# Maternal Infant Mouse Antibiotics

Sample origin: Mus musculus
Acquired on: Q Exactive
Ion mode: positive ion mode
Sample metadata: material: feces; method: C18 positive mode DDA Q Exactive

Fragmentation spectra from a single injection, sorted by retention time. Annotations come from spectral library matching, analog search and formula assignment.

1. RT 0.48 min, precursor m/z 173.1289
# LARGE [over 33%]
114.0916 [C6H12NO+ (*CCCCNC(C)=O)] 131.1181 [C6H15N2O+ (C2H2O lost)]
# MEDIUM [8 to 33%]
72.0812 [C4H10N+ (C4H7NO2 lost)] 173.1288 [C8H17N2O2+ precursor]
# SMALL [up to 8%]
72.0448 [C3H6NO+ (C5H11NO lost)] 113.1075 [C6H13N2+ (C2H4O2 lost)] 115.0949 132.1214
Interpretation: C8H16N2O2, seen as [M+H]+. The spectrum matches N-(4-acetamidobutyl)acetamide, O=C(C)NCCCCNC(C)=O (MSI level 2). Belongs to Organic acids and derivatives > Carboxylic acids and derivatives.

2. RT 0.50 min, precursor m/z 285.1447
# LARGE [over 33%]
98.0603 [C5H8NO+ (C8H13NO4 lost)]
# MEDIUM [8 to 33%]
70.0655 [C4H8N+] 116.0708 [C5H10NO2+ (C8H11NO3 lost)] 141.1025 [C7H13N2O+ (C6H8O4 lost)] 169.0974 [C8H13N2O2+ (C5H8O3 lost)] 176.0709 [C10H10NO2+ (C3H11NO3 lost)] 218.0817 [C12H12NO3+ (CH9NO2 lost)] 235.1082 [C12H15N2O3+ (CH6O2 lost)]
# SMALL [up to 8%]
71.0496 [C4H7O+] 84.0810 [C5H10N+] 99.0442 [C5H7O2+ (C8H14N2O3 lost)] 99.0636 138.0552 [C7H8NO2+ (C6H13NO3 lost)] 250.1078 [C13H16NO4+ (H2O + NH3 lost)]
Interpretation: Ion formula probably C13H21N2O5+.

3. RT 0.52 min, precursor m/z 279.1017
# LARGE [over 33%]
70.0656 84.0447 [C4H6NO+ (C6H13NO4S lost)] 104.0530 [C4H10NS+ (C6H9NO5 lost)] 133.0321 [C5H9O2S+ (C5H10N2O3 lost)] 150.0587 [C5H12NO2S+ (C5H7NO3 lost)]
# MEDIUM [8 to 33%]
56.0501 [C3H6N+] 120.0810 130.0502 [C5H8NO3+ (C5H11NO2S lost)] 168.0659 [C8H10NO3+ (C2H9NO2S lost)] 260.1497
# SMALL [up to 8%]
149.0237 214.1441 216.0694 [C9H14NO3S+ (CH5NO2 lost)] 262.0750 [C10H16NO5S+ (NH3 lost)]
Interpretation: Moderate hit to gamma-Glutamylmethionine, CSCCC(N=C(O)CCC(N)C(=O)O)C(=O)O; C10H18N2O5S as [M+H]+. The formula is firmer than the structure. Class: Carboxylic acids and derivatives.

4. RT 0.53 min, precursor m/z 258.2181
# LARGE [over 33%]
100.0759 [C5H10NO+ (C8H18N2O lost)] 128.1072 [C7H14NO+ (C6H14N2O lost)] 258.2181 [C13H28N3O2+ precursor]
# MEDIUM [8 to 33%]
142.1229 [C8H16NO+ (C5H12N2O lost)]
# SMALL [up to 8%]
72.0812 84.0810 86.0967 [C5H12N+ (C8H16N2O2 lost)] 101.0792 114.0916 [C6H12NO+ (C7H16N2O lost)] 129.1105 142.0502 171.1494 241.1914 [C13H25N2O2+ (NH3 lost)] 242.1502
Interpretation: C13H28N3O2+; most likely C13H27N3O2 as [M+H]+. No structure assigned.
Possible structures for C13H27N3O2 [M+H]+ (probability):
CCCC(=O)NCCCCNCCCNC(C)=O (in silico), p=0.12
CCCC(=O)NCCCNCCCCNC(C)=O (in silico), p=0.07
not listed, p=0.81

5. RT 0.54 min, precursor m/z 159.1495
# LARGE [over 33%]
100.0759 [C5H10NO+ (C3H9N lost)] 142.1229 [C8H16NO+ (NH3 lost)]
# MEDIUM [8 to 33%]
113.9639 143.1262
# SMALL [up to 8%]
72.9375 85.0650 98.0602 112.0759 128.9510 131.9745 159.1495 [C8H19N2O+ precursor]
Interpretation: C8H19N2O+; most likely C8H18N2O as [M+H]+. No structure assigned.
Possible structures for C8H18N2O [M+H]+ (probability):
N-(3-aminopropyl)pentanamide, CCCCC(=O)NCCCN (in silico), p=0.05
putrescine-C4:0, CCCC(=O)NCCCCN, p=0.05
5-amino-N-propylpentanamide, CCCNC(=O)CCCCN, p=0.03
not listed, p=0.87

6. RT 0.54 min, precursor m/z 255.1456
# LARGE [over 33%]
195.1131 [C10H15N2O2+ (CH4N2O lost)] 238.1190 [C11H16N3O3+ (NH3 lost)]
# MEDIUM [8 to 33%]
70.0656 [C4H8N+ (C7H11N3O3 lost)] 142.0477 149.0601 [C9H9O2+ (C2H10N4O lost)] 196.1167 211.1056 239.1034 239.1223
# SMALL [up to 8%]
140.1072 [C8H14NO+ (C3H5N3O2 lost)] 149.0712 [C8H9N2O+ (C3H10N2O2 lost)] 167.1182 [C9H15N2O+ (C2H4N2O2 lost)] 203.0818 237.1604
Interpretation: Ion formula C11H19N4O3+; adduct and structure open.

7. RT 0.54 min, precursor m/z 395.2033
# LARGE [over 33%]
311.1607 [C15H23N2O5+ (CH8O4 lost)]
# MEDIUM [8 to 33%]
58.0657 [C3H8N+] 74.0604 [C3H8NO+] 86.0966 [C5H12N+] 110.0602 [C6H8NO+] 132.1022 [C6H14NO2+] 136.0396 [C7H6NO2+] 187.1442 [C9H19N2O2+] 215.1395 [C10H19N2O3+ (C6H12O6 lost)] 233.1500 [C10H21N2O4+ (C6H10O5 lost)] 312.1643 341.1714 [C16H25N2O6+ (3 H2O lost)] 359.1820 [C16H27N2O7+ (2 H2O lost)] 377.1929 [C16H29N2O8+ (H2O lost)]
Interpretation: C16H31N2O9+; most likely C16H30N2O9 as [M+H]+. No structure assigned. Class: Carboxylic acids and derivatives.

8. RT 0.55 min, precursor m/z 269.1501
# LARGE [over 33%]
269.1500 [C13H21N2O4+ precursor]
# MEDIUM [8 to 33%]
69.0452 [C3H5N2+] 101.0600 [C5H9O2+ (C8H12N2O2 lost)] 169.0975 [C8H13N2O2+ (C5H8O2 lost)] 179.1546 [C11H19N2+ (C2H2O4 lost)]
# SMALL [up to 8%]
55.0548 [C4H7+] 70.0655 [C4H8N+ (C9H13NO4 lost)] 84.0810 [C5H10N+ (C8H11NO4 lost)] 121.0649 [C8H9O+ (C5H12N2O3 lost)] 125.0711 [C6H9N2O+ (C7H12O3 lost)] 127.0393 [C6H7O3+ (C7H14N2O lost)] 199.1083 [C9H15N2O3+ (C4H6O lost)] 211.0604 223.1446 [C12H19N2O2+ (CH2O2 lost)]
Interpretation: C13H21N2O4+; most likely C13H20N2O4 as [M+H]+. No structure assigned.

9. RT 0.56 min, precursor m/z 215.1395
# LARGE [over 33%]
72.0812 [C4H10N+ valine immonium] 116.0708 [C5H10NO2+ (*N1CCCC1C(=O)O)]
# MEDIUM [8 to 33%]
70.0655 [C4H8N+ pyrrolinium (proline/pyrrolidine immonium)] 86.0966 [C5H12N+ (C5H7NO3 lost)] 169.0610 215.1394 [C10H19N2O3+ precursor]
# SMALL [up to 8%]
55.0548 [C4H7+ (C6H12N2O3 lost)] 88.0759 102.0552 117.0741 125.0712 [C6H9N2O+ (C4H10O2 lost)] 128.0707 151.0757 155.0706
Interpretation: Level 2: Valylproline | C10H18N2O3 | [M+H]+ | CC(C)C(N)C(=O)N1CCCC1C(=O)O. Compound class: Organic acids and derivatives > Carboxylic acids and derivatives.

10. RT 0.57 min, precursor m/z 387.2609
# LARGE [over 33%]
100.0758 [C5H10NO+] 387.2608 [C18H35N4O5+ precursor]
# MEDIUM [8 to 33%]
70.0657 [C4H8N+] 72.0812 [C4H10N+] 84.0810 [C5H10N+] 171.1495 [C9H19N2O+] 180.0658 [C9H10NO3+] 187.1079 [C8H15N2O3+] 188.1760 [C9H22N3O+ (C9H13NO4 lost)] 239.1394 [C12H19N2O3+ (C6H16N2O2 lost)] 257.1501 [C12H21N2O4+ (C6H14N2O lost)]
# SMALL [up to 8%]
116.0707 [C5H10NO2+] 169.0974 [C8H13N2O2+] 183.1131 [C9H15N2O2+]
Interpretation: C18H35N4O5+; most likely C18H34N4O5 as [M+H]+. No structure assigned. Class: Carboxylic acids and derivatives.

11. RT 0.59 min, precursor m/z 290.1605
# LARGE [over 33%]
85.0286 [C4H5O2+] 129.0549 [C6H9O3+ (C7H15NO3 lost)] 231.0868 [C10H15O6+ (C3H9N lost)] 290.1610 [C13H24NO6+ precursor]
# MEDIUM [8 to 33%]
60.0813 [C3H10N+] 70.0655 [C4H8N+] 72.0812 [C4H10N+] 84.0810 [C5H10N+] 86.0966 [C5H12N+] 101.0599 [C5H9O2+ (C8H15NO4 lost)] 130.0654 [C9H8N+ (C4H16O6 lost)] 143.1181 190.0864 [C11H12NO2+ (C2H12O4 lost)] 232.0605
Interpretation: CAR 6:1;O2, C13H23NO6, [M+H]+; acylcarnitine by its class-specific fragments.

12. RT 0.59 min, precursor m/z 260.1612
# LARGE [over 33%]
83.0606 [C4H7N2+ (C7H15NO4 lost)] 84.0447 [C4H6NO+ (C7H16N2O3 lost)] 85.0650 [C5H9O+ (C6H13N3O3 lost)] 86.0967 [C5H12N+ (C6H10N2O4 lost)] 130.0502 [C5H8NO3+ (C6H14N2O lost)] 132.1022 [C6H14NO2+ (C5H8N2O2 lost)] 197.1287 [C10H17N2O2+ (CH5NO2 lost)] 214.1077 [C10H16NO4+ (CH6N2 lost)] 242.1503 [C11H20N3O3+ (H2O lost)] 243.1345 [C11H19N2O4+ (NH3 lost)]
# MEDIUM [8 to 33%]
96.0445 [C5H6NO+ (C6H16N2O3 lost)] 162.0764 [C6H12NO4+ (C5H10N2 lost)] 196.1446 [C10H18N3O+ (CH2O2 + H2O lost)] 216.1235 [C10H18NO4+ (CH4N2 lost)]
Interpretation: C11H22N3O4+; most likely C11H21N3O4 as [M+H]+. No structure assigned. Class: Carboxylic acids and derivatives.
Possible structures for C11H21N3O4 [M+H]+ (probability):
Gln-Ile, CCC(C)C(NC(=O)C(N)CCC(N)=O)C(=O)O, p=0.07
Gln-Leu, CC(C)CC(NC(=O)C(N)CCC(N)=O)C(=O)O, p=0.06
not listed, p=0.87

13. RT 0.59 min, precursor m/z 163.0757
# LARGE [over 33%]
105.0337 [C7H5O+ (C3H6O lost)]
# MEDIUM [8 to 33%]
123.0442 [C7H7O2+ (C3H4 lost)] 136.0761 163.0756 [C10H11O2+ precursor]
# SMALL [up to 8%]
84.9599 89.0599 91.0544 94.0655 95.0492 [C6H7O+ (C4H4O lost)] 106.0370 116.0708 117.0702 118.0652 148.0759
Interpretation: C10H11O2+; most likely C10H10O2 as [M+H]+. No structure assigned.
Possible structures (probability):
Allyl benzoate, C=CCOC(=O)c1ccccc1 as [M+H]+, p=0.25
CC(C)C(=O)c1ccc(O)c(O)c1 as [M+H-H2O]+, p=0.15
4-methylidene-3-prop-1-en-2-yloxycyclohexa-2,5-dien-1-one, C=C(C)OC1=CC(=O)C=CC1=C as [M+H]+, p=0.08
prop-1-en-2-yl benzoate, C=C(C)OC(=O)c1ccccc1 as [M+H]+, p=0.05
not listed, p=0.47

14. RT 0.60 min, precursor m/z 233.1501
# LARGE [over 33%]
74.0604 [C3H8NO+ (C7H13NO3 lost)]
# MEDIUM [8 to 33%]
56.0501 [C3H6N+ (C7H15NO4 lost)] 86.0967 [C5H12N+ (C5H9NO4 lost)] 132.1022 [C6H14NO2+ (C4H7NO2 lost)] 187.1444 [C9H19N2O2+ (CH2O2 lost)] 198.0764 233.1501 [C10H21N2O4+ precursor]
# SMALL [up to 8%]
70.0656 [C4H8N+ (C6H13NO4 lost)] 72.0812 [C4H10N+ (C6H11NO4 lost)] 88.0217 111.0443 [C6H7O2+ (C4H14N2O2 lost)] 118.0865 [C5H12NO2+ (C5H9NO2 lost)] 215.1393 [C10H19N2O3+ (H2O lost)] 217.1074
Interpretation: Ion formula C10H21N2O4+; adduct and structure open. Class: Carboxylic acids and derivatives.

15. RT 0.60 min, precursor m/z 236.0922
# LARGE [over 33%]
120.0810 [C8H10N+ (C4H4O4 lost)] 146.0967 [C10H12N+ (C2H2O4 lost)] 174.0916 [C11H12NO+ (CH2O3 lost)] 174.1029
# MEDIUM [8 to 33%]
72.0812 [C4H10N+ (C8H4O4 lost)] 147.1000 175.0950 218.0927 220.1335 236.0921 [C12H14NO4+ precursor]
# SMALL [up to 8%]
107.0493 [C7H7O+ (C5H7NO3 lost)] 123.0553 172.0762 [C11H10NO+ (CH2O2 + H2O lost)] 190.0864 [C11H12NO2+ (CH2O2 lost)]
Interpretation: C12H14NO4+; most likely C12H13NO4 as [M+H]+. No structure assigned. Class: Carboxylic acids and derivatives.
Possible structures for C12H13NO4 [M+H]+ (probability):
2-(2-oxopropanoylamino)-3-phenylpropanoic acid, CC(=O)C(=O)NC(Cc1ccccc1)C(=O)O, p=0.14
2-(ethenoxycarbonylamino)-3-phenylpropanoic acid, C=COC(=O)NC(Cc1ccccc1)C(=O)O, p=0.05
not listed, p=0.81

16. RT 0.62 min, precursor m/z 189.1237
# LARGE [over 33%]
86.0966 [C5H12N+ (C3H5NO3 lost)] 132.1022 [C6H14NO2+ (C2H3NO lost)] 143.1182 [C7H15N2O+ (CH2O2 lost)]
# MEDIUM [8 to 33%]
60.0449 [C2H6NO+ (C6H11NO2 lost)] 130.0654 144.0812
# SMALL [up to 8%]
70.0656 72.0812 [C4H10N+ (C4H7NO3 lost)] 87.1000 100.0757 [C5H10NO+ (C3H7NO2 lost)] 130.0502 133.1055 144.1215 172.0760
Interpretation: C8H17N2O3+; most likely C8H16N2O3 as [M+H]+. No structure assigned. Class: Carboxylic acids and derivatives.
Possible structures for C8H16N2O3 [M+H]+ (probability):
Gly-Ile, CCC(C)C(NC(=O)CN)C(=O)O, p=0.15
Gly-Leu, CC(C)CC(NC(=O)CN)C(=O)O, p=0.12
not listed, p=0.73

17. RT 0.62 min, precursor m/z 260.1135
# LARGE [over 33%]
85.0650 [C5H9O+ (C6H9NO5 lost)] 130.0502 [C5H8NO3+ (C6H10O3 lost)] 214.1077 [C10H16NO4+ (CH2O2 lost)]
# MEDIUM [8 to 33%]
83.0606 84.0446 [C4H6NO+ (C7H12O5 lost)] 86.0966 [C5H12N+ (C6H6O6 lost)] 132.1023 [C6H14NO2+ (C5H4O4 lost)] 168.1022 [C9H14NO2+ (C2H4O4 lost)] 197.1286 215.1111 216.1233 [C10H18NO4+ (CO2 lost)] 242.1501 243.1342 260.1134 [C11H18NO6+ precursor]
Interpretation: C11H18NO6+; most likely C11H17NO6 as [M+H]+. No structure assigned. Class: Carboxylic acids and derivatives.

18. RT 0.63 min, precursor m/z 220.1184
# LARGE [over 33%]
90.0551 [C3H8NO2+ (C6H10O3 lost)] 202.1075 [C9H16NO4+ (H2O lost)] 220.1184 [C9H18NO5+ precursor]
# MEDIUM [8 to 33%]
72.0447 [C3H6NO+ (C6H12O4 lost)] 85.0650 [C5H9O+ (C4H9NO4 lost)] 116.0344 [C4H6NO3+ (*C(=O)NCCC(=O)O)] 124.0759 [C7H10NO+ (C2H8O4 lost)] 174.0552 184.0971 [C9H14NO3+ (2 H2O lost)]
# SMALL [up to 8%]
98.0238 [C4H4NO2+ (C5H14O3 lost)] 103.0755 [C5H11O2+ (*C(O)C(C)(C)CO)] 119.0494 142.0865 [C7H12NO2+ (C2H6O3 lost)] 176.0346
Interpretation: [M+H]+, C9H17NO5, CC(C)(CO)C(O)C(=O)NCCC(=O)O, pantothenic acid [level 2]. Belongs to Organic oxygen compounds / Organooxygen compounds.

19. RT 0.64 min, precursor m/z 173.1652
# LARGE [over 33%]
72.0812 [C4H10N+ (C5H11NO lost)] 156.1386 [C9H18NO+ (NH3 lost)]
# MEDIUM [8 to 33%]
157.1419 173.1651 [C9H21N2O+ precursor]
# SMALL [up to 8%]
57.0704 [C4H9+ (C5H12N2O lost)] 73.0845 85.0650 [C5H9O+ (C4H12N2 lost)] 114.0916 [C6H12NO+ (C3H9N lost)]
Interpretation: C9H21N2O+; most likely C9H20N2O as [M+H]+. No structure assigned. Class: Carboximidic acids and derivatives.

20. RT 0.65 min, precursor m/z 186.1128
# LARGE [over 33%]
69.0703 [C5H9+ (C4H7NO3 lost)] 100.0395 [C4H6NO2+ (C5H10O lost)] 114.0916 [C6H12NO+ (C3H4O2 lost)] 128.1072 [C7H14NO+ (C2H2O2 lost)] 131.1182 186.1127 [C9H16NO3+ precursor]
# MEDIUM [8 to 33%]
72.0812 [C4H10N+ (C5H6O3 lost)] 101.0235 [C4H5O3+ (C5H11N lost)] 109.1013 [C8H13+ (CH3NO3 lost)] 118.0500 [C4H8NO3+ (C5H8 lost)] 130.0501 [C5H8NO3+ (C4H8 lost)] 145.1338 163.9407 168.1022 [C9H14NO2+ (H2O lost)]
Interpretation: Ion formula C9H16NO3+; adduct and structure open.

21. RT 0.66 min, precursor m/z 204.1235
# LARGE [over 33%]
69.0703 [C5H9+ (C4H9NO4 lost)] 100.0395 [C4H6NO2+ (C5H12O2 lost)] 186.1127 [C9H16NO3+ (H2O lost)]
# MEDIUM [8 to 33%]
86.0967 [C5H12N+ (C4H6O4 lost)] 101.0235 [C4H5O3+ (C5H13NO lost)] 118.0500 [C4H8NO3+ (C5H10O lost)] 130.0502 [C5H8NO3+ (C4H10O lost)] 168.1022 [C9H14NO2+ (2 H2O lost)] 187.1163
# SMALL [up to 8%]
101.0428 126.0552 [C6H8NO2+ (C3H10O2 lost)] 132.1021 [C6H14NO2+ (C3H4O2 lost)] 139.0756 [C8H11O2+ (CH7NO2 lost)] 204.1232 [C9H18NO4+ precursor]
Interpretation: Ion formula C9H18NO4+; adduct and structure open.

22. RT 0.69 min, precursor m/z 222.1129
# LARGE [over 33%]
123.0443 [C7H7O2+ (C5H9NO lost)] 165.0550 [C9H9O3+ (C3H7N lost)] 176.1073 [C11H14NO+ (CH2O2 lost)] 222.1130 [C12H16NO3+ precursor]
# MEDIUM [8 to 33%]
58.0657 [C3H8N+ (C9H8O3 lost)] 119.0494 [C8H7O+ (C4H9NO2 lost)] 121.0651 [C8H9O+ (C4H7NO2 lost)] 158.0968 [C11H12N+ (CH2O2 + H2O lost)] 177.1106 178.1230 [C11H16NO+ (CO2 lost)]
# SMALL [up to 8%]
60.0449 [C2H6NO+ (C10H10O2 lost)] 91.0545 [C7H7+ (C5H9NO3 lost)] 93.0702 [C7H9+ (C5H7NO3 lost)] 108.0446 [C6H6NO+ (C6H10O2 lost)]
Interpretation: C12H16NO3+; most likely C12H15NO3 as [M+H]+. No structure assigned.
Possible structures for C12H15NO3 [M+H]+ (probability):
2-(cyclopropylamino)-3-(4-hydroxyphenyl)propanoic acid, O=C(O)C(Cc1ccc(O)cc1)NC1CC1, p=0.32
3-(4-hydroxyphenyl)-2-(prop-2-enylamino)propanoic acid, C=CCNC(Cc1ccc(O)cc1)C(=O)O, p=0.18
not listed, p=0.50

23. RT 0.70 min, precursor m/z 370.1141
# LARGE [over 33%]
162.0553 [C9H8NO2+]
# MEDIUM [8 to 33%]
163.0585 190.0501 [C10H8NO3+ (C6H12O6 lost)] 208.0608 [C10H10NO4+ (C6H10O5 lost)]
# SMALL [up to 8%]
70.0655 84.0811 109.0286 116.0708 191.0535 334.0926
Interpretation: C16H20NO9+; most likely C16H19NO9 as [M+H]+. No structure assigned.

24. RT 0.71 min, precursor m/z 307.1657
# LARGE [over 33%]
307.1657 [C16H23N2O4+ precursor]
# MEDIUM [8 to 33%]
84.0810 [C5H10N+] 137.1076 [C8H13N2+ (C8H10O4 lost)] 225.0639 261.1601 [C15H21N2O2+ (CH2O2 lost)]
# SMALL [up to 8%]
58.0656 [C3H8N+] 130.0866 [C6H12NO2+ (C10H11NO2 lost)] 203.0817 [C11H11N2O2+ (C5H12O2 lost)] 221.1653 [C13H21N2O+ (C3H2O3 lost)] 226.0675 227.0793 262.1638 264.2076 266.1867
Interpretation: Ion formula C16H23N2O4+; adduct and structure open.

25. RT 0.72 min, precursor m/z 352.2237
# LARGE [over 33%]
100.0759 [C5H10NO+] 352.2237 [C18H30N3O4+ precursor]
# MEDIUM [8 to 33%]
72.0812 [C4H10N+] 236.1282 [C13H18NO3+ (C5H12N2O lost)]
# SMALL [up to 8%]
84.0810 [C5H10N+] 101.0792 124.0394 [C6H6NO2+] 147.0590 162.0553 [C9H8NO2+ (C9H22N2O2 lost)] 165.0547 [C9H9O3+ (C9H21N3O lost)] 171.1493 224.0890 253.1556 335.1967 [C18H27N2O4+ (NH3 lost)]
Interpretation: C18H30N3O4+; most likely C18H29N3O4 as [M+H]+. No structure assigned. Class: Phenols.
Possible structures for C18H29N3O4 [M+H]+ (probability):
CC(=O)NCCCNCCCCNC(=O)CCc1ccc(O)c(O)c1 (in silico), p=0.19
not listed, p=0.81

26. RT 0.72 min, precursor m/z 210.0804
# LARGE [over 33%]
126.0222 [C2H8NO3S+ (C5H8O lost)]
# MEDIUM [8 to 33%]
57.0705 [C4H9+ (C3H7NO4S lost)] 85.0650 [C5H9O+ (C2H7NO3S lost)] 105.0337 [C7H5O+ (H11NO3S lost)] 149.0600
# SMALL [up to 8%]
108.0115 110.0603 163.0586 192.0659
Interpretation: C7H16NO4S+; most likely C7H15NO4S as [M+H]+. No structure assigned. Class: Fatty Acyls.

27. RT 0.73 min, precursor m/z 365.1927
# LARGE [over 33%]
74.0605 [C3H8NO+] 86.0966 [C5H12N+] 87.0443 [C4H7O2+] 188.0923 [C8H14NO4+ (C7H15NO4 lost)] 206.1028 [C8H16NO5+ (C7H13NO3 lost)] 215.1397 [C10H19N2O3+ (C5H10O5 lost)] 233.1496 [C10H21N2O4+ (C5H8O4 lost)] 311.1604 [C15H23N2O5+ (3 H2O lost)] 365.1921 [C15H29N2O8+ precursor]
# MEDIUM [8 to 33%]
110.0716 160.0970 [C7H14NO3+] 167.1071 [C10H15O2+ (C5H14N2O6 lost)] 170.0816 [C8H12NO3+ (C7H17NO5 lost)] 299.1605 [C14H23N2O5+ (CH6O3 lost)]
Interpretation: C15H29N2O8+; most likely C15H28N2O8 as [M+H]+. No structure assigned.

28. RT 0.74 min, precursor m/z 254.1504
# LARGE [over 33%]
195.1131 [C10H15N2O2+ (C2H5NO lost)] 254.1503 [C12H20N3O3+ precursor]
# MEDIUM [8 to 33%]
194.1291 [C10H16N3O+ (C2H4O2 lost)] 196.1165 212.1397 [C10H18N3O2+ (C2H2O lost)]
# SMALL [up to 8%]
70.0655 [C4H8N+ (C8H12N2O3 lost)] 85.0286 [C4H5O2+ (C8H15N3O lost)] 112.0507 [C4H6N3O+ (C8H14O2 lost)] 125.0712 167.1182 [C9H15N2O+ (C3H5NO2 lost)] 196.0607
Interpretation: Ion formula C12H20N3O3+; adduct and structure open. Class: Carboxylic acids and derivatives.

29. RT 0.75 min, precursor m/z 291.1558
# LARGE [over 33%]
86.0603 [C4H8NO+] 132.0658 [C5H10NO3+ (C7H13NO3 lost)]
# MEDIUM [8 to 33%]
84.0810 [C5H10N+] 86.0966 [C5H12N+] 102.0551 [C4H8NO2+ (C8H15NO4 lost)] 132.1022 [C6H14NO2+ (C6H9NO4 lost)] 234.0764 245.1500 [C11H21N2O4+ (CH2O2 lost)] 275.1506 291.1557 [C12H23N2O6+ precursor]
# SMALL [up to 8%]
114.0552 [C5H8NO2+ (C7H15NO4 lost)] 116.0708 [C5H10NO2+ (C7H13NO4 lost)] 133.0691 273.1448 [C12H21N2O5+ (H2O lost)]
Interpretation: C12H23N2O6+; most likely C12H22N2O6 as [M+H]+. No structure assigned. Class: Carboxylic acids and derivatives.
Possible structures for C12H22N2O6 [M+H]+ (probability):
CCC(C)C(NC(=O)CNC(C(=O)O)C(C)O)C(=O)O (in silico), p=0.07
CC(C)CC(NC(=O)CNC(C(=O)O)C(C)O)C(=O)O (in silico), p=0.06
not listed, p=0.87

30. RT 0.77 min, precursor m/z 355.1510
# LARGE [over 33%]
152.0709 [C8H10NO2+] 170.0815 [C8H12NO3+ (C8H11NO4 lost)]
# MEDIUM [8 to 33%]
122.0604 [C7H8NO+] 150.0552 [C8H8NO2+] 164.0709 [C9H10NO2+ (C7H13NO5 lost)] 182.0814 [C9H12NO3+ (C7H11NO4 lost)]
# SMALL [up to 8%]
70.0656 [C4H8N+] 84.0810 [C5H10N+] 100.0758 [C5H10NO+] 130.0865 [C6H12NO2+] 136.0760 [C8H10NO+] 168.0660 [C8H10NO3+ (C8H13NO4 lost)] 319.1293 [C16H19N2O5+ (2 H2O lost)] 320.1136 [C16H18NO6+ (H2O + NH3 lost)]
Interpretation: C16H23N2O7+; most likely C16H22N2O7 as [M+H]+. No structure assigned.
